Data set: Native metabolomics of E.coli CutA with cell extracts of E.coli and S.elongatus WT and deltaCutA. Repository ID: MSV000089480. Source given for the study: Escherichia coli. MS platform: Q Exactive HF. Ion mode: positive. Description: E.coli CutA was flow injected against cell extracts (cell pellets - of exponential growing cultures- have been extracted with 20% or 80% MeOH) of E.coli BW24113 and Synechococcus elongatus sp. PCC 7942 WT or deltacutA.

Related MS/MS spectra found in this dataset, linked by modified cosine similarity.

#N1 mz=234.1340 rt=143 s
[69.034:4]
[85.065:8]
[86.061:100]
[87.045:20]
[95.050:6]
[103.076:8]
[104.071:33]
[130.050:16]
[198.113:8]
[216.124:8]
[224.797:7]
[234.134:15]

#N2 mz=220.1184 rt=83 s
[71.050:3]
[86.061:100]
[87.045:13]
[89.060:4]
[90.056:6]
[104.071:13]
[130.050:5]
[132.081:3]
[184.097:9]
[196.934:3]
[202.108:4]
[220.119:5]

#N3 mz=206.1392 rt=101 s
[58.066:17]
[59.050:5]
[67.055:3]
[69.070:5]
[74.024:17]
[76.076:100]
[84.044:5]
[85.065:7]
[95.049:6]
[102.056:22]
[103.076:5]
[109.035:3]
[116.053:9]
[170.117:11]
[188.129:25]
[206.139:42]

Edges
N1 = N2 +CH2 (14.016)
N1 = N3 +CO (27.995)

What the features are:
N1: [M+H]+ of Hopantenic acid (C10H19NO5); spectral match. CC(C)(CO)C(O)C(=O)NCCCC(=O)O
N2: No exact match. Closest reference: Hopantenic acid, CC(C)(CO)C(O)C(=O)NCCCC(=O)O ([M+H]+ 234.1336), shifted by -14.0157 (-CH2). Likely C9H17NO5, observed as [M+H]+. Likely change: one CH2 fewer (demethylated form or lower homolog). The formula is firmer than the structure.
N3: C9H19NO4, seen as [M+H]+. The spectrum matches Dexpanthenol, C(CO)CNC(=O)C(O)C(C)(C)CO (MSI level 2).
